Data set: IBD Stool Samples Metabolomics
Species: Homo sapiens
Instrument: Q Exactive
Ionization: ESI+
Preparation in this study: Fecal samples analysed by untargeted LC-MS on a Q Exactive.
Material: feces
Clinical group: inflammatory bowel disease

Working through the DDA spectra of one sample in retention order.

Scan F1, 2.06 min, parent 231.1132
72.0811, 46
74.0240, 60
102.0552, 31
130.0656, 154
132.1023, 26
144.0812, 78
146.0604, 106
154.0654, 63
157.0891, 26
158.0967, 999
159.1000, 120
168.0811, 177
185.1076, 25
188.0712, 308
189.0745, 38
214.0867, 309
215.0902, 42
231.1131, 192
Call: Level 2: Tetrahydroharman-3-carboxylic acid | C13H14N2O2 | [M+H]+ | CC1NC(C(=O)O)Cc2c1[nH]c1ccccc21. Belongs to Harmala alkaloids.
Peaks:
- 74.0240: C2H4NO2+
- 102.0552: C4H8NO2+
- 130.0656: C9H8N+ indolylmethyl (quinolinium)
- 144.0812: C10H10N+
- 146.0604: C9H8NO+
- 154.0654: C11H8N+
- 158.0967: C11H12N+
- 168.0811: C12H10N+
- 185.1076: C12H13N2+
- 188.0712: C11H10NO2+
- 214.0867: C13H12NO2+
- 231.1131: precursor

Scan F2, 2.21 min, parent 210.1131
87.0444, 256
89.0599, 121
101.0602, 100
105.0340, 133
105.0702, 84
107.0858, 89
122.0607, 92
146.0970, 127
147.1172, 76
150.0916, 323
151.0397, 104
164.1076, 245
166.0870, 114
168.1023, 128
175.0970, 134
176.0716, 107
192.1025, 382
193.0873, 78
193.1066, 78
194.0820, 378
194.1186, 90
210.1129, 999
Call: Composition C11H16NO3+; not identified further.
Peaks:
- 87.0444: C4H7O2+
- 101.0602: C5H9O2+
- 105.0340: C7H5O+
- 105.0702: C8H9+
- 107.0858: C8H11+
- 122.0607: C7H8NO+
- 146.0970: C10H12N+
- 150.0916: C9H12NO+
- 151.0397: C8H7O3+
- 164.1076: C10H14NO+
- 166.0870: C9H12NO2+
- 168.1023: C9H14NO2+
- 176.0716: C10H10NO2+
- 192.1025: C11H14NO2+
- 193.0873: C11H13O3+
- 194.0820: C10H12NO3+
- 210.1129: precursor

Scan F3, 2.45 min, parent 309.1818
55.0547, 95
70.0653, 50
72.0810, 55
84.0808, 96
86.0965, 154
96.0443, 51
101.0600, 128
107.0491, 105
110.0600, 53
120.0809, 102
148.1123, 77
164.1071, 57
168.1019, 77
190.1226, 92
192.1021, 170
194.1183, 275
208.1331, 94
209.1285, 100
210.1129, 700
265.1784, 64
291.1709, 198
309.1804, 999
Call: Ion formula probably C16H25N2O4+.
Peaks:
- 55.0547: C4H7+
- 70.0653: C4H8N+
- 72.0810: C4H10N+
- 84.0808: C5H10N+
- 86.0965: C5H12N+
- 96.0443: C5H6NO+
- 101.0600: C5H9O2+
- 107.0491: C7H7O+
- 110.0600: C6H8NO+
- 120.0809: C8H10N+
- 148.1123: C10H14N+
- 164.1071: C10H14NO+
- 168.1019: C9H14NO2+
- 190.1226: C12H16NO+
- 192.1021: C11H14NO2+
- 194.1183: C11H16NO2+
- 208.1331: C12H18NO2+
- 209.1285: C11H17N2O2+
- 210.1129: C11H16NO3+
- 291.1709: C16H23N2O3+
- 309.1804: precursor

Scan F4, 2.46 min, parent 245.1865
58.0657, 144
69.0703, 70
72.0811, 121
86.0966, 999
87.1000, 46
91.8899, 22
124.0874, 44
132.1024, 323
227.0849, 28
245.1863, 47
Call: Ion C12H25N2O3+, likely [M+H]+ of C12H24N2O3; structure open.
Structure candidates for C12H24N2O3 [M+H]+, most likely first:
- Isoleucylisoleucine, CCC(C)C(N)C(=O)NC(C(=O)O)C(C)CC 0.06
- Leucylleucine, CC(C)CC(N)C(=O)NC(CC(C)C)C(=O)O 0.05
- H-Leu-Ile-OH, CCC(C)C(NC(=O)C(N)CC(C)C)C(=O)O 0.05
- H-Ile-Leu-OH, CCC(C)C(N)C(=O)NC(CC(C)C)C(=O)O 0.04
- not listed 0.80
Peaks:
- 58.0657: C3H8N+
- 69.0703: C5H9+
- 72.0811: C4H10N+
- 86.0966: C5H12N+
- 132.1024: C6H14NO2+
- 245.1863: precursor

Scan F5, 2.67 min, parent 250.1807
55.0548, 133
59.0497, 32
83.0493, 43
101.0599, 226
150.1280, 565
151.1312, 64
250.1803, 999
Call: Composition C15H24NO2+; not identified further.
Peaks:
- 55.0548: C4H7+
- 59.0497: C3H7O+
- 83.0493: C5H7O+
- 101.0599: C5H9O2+
- 150.1280: C10H16N+
- 250.1803: precursor

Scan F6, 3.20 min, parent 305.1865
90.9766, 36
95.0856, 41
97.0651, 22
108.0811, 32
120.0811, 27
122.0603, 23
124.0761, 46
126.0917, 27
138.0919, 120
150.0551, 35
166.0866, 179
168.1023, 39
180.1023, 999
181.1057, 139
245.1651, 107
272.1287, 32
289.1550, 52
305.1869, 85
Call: Composition C17H25N2O3+; not identified further.
Peaks:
- 95.0856: C7H11+
- 124.0761: C7H10NO+
- 138.0919: C8H12NO+
- 166.0866: C9H12NO2+
- 180.1023: C10H14NO2+
- 245.1651: C15H21N2O+
- 289.1550: C16H21N2O3+
- 305.1869: precursor

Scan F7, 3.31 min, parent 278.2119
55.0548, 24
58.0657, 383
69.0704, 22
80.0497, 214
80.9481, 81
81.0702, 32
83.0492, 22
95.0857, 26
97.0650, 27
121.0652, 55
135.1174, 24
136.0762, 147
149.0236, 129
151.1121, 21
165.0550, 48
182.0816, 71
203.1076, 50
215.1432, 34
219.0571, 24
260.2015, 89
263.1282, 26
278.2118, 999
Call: Composition C17H28NO2+; not identified further.
Structure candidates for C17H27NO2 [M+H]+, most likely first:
- Venlafaxine, COc1ccc(C(CN(C)C)C2(O)CCCCC2)cc1 0.35
- COc1cccc(C2(O)C(C)CCCC2CN(C)C)c1 0.03
- not listed 0.62
Peaks:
- 55.0548: C4H7+
- 58.0657: C3H8N+
- 69.0704: C5H9+
- 80.0497: C5H6N+
- 81.0702: C6H9+
- 83.0492: C5H7O+
- 95.0857: C7H11+
- 97.0650: C6H9O+
- 121.0652: C8H9O+
- 135.1174: C10H15+
- 136.0762: C8H10NO+
- 151.1121: C10H15O+
- 215.1432: C15H19O+
- 260.2015: C17H26NO+
- 278.2118: precursor

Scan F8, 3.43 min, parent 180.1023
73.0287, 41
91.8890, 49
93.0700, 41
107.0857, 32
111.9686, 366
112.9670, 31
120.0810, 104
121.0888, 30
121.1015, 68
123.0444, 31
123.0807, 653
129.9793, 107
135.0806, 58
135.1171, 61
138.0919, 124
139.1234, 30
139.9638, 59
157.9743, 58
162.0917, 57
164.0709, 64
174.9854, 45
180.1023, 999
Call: Composition C10H14NO2+; not identified further.
Structure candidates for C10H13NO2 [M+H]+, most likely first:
- XMC, CNC(=O)Oc1cc(C)cc(C)c1 0.30
- (2,6-dimethylphenyl) 2-aminoacetate, Cc1cccc(C)c1OC(=O)CN 0.10
- Xylylcarb, CNC(=O)Oc1ccc(C)c(C)c1 0.05
- not listed 0.55
Peaks:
- 73.0287: C3H5O2+
- 93.0700: C7H9+
- 107.0857: C8H11+
- 120.0810: C8H10N+
- 121.1015: C9H13+
- 123.0444: C7H7O2+
- 123.0807: C8H11O+
- 135.0806: C9H11O+
- 138.0919: C8H12NO+
- 162.0917: C10H12NO+
- 164.0709: C9H10NO2+
- 180.1023: precursor

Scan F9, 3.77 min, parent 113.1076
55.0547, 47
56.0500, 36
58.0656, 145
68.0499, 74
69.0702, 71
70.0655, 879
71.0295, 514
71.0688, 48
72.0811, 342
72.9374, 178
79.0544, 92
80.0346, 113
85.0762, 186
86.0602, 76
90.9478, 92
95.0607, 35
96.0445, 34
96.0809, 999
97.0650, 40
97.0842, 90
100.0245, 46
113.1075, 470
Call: Composition C6H13N2+; not identified further.
Peaks:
- 55.0547: C4H7+
- 58.0656: C3H8N+
- 68.0499: C4H6N+
- 69.0702: C5H9+
- 70.0655: C4H8N+
- 72.0811: C4H10N+
- 85.0762: C4H9N2+
- 96.0809: C6H10N+
- 113.1075: precursor

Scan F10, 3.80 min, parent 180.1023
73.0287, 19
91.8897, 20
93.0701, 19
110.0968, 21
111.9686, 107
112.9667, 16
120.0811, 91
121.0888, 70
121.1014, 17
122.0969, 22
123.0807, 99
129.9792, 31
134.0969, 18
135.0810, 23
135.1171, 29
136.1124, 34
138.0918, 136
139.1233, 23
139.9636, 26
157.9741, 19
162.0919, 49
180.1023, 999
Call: Composition C10H14NO2+; not identified further.
Peaks:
- 73.0287: C3H5O2+
- 93.0701: C7H9+
- 110.0968: C7H12N+
- 120.0811: C8H10N+
- 121.0888: C8H11N+•
- 121.1014: C9H13+
- 122.0969: C8H12N+
- 123.0807: C8H11O+
- 134.0969: C9H12N+
- 135.0810: C9H11O+
- 136.1124: C9H14N+
- 138.0918: C8H12NO+
- 162.0919: C10H12NO+
- 180.1023: precursor

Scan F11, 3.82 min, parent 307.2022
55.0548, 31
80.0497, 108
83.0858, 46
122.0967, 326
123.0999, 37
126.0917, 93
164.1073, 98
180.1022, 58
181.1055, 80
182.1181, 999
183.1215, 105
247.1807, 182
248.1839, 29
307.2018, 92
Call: Ion formula probably C17H27N2O3+.
Peaks:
- 80.0497: C5H6N+
- 83.0858: C6H11+
- 122.0967: C8H12N+
- 126.0917: C7H12NO+
- 164.1073: C10H14NO+
- 180.1022: C10H14NO2+
- 182.1181: C10H16NO2+
- 247.1807: C15H23N2O+
- 307.2018: precursor

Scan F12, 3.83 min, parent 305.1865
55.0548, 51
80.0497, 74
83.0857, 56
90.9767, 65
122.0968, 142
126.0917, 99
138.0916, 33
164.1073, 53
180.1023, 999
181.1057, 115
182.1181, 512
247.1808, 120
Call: Ion formula probably C17H25N2O3+. Another ion of the same compound would help confirm this.
Peaks:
- 55.0548: C4H7+
- 80.0497: C5H6N+
- 83.0857: C6H11+
- 122.0968: C8H12N+
- 126.0917: C7H12NO+
- 164.1073: C10H14NO+
- 180.1023: C10H14NO2+
- 182.1181: C10H16NO2+
- 247.1808: C15H23N2O+
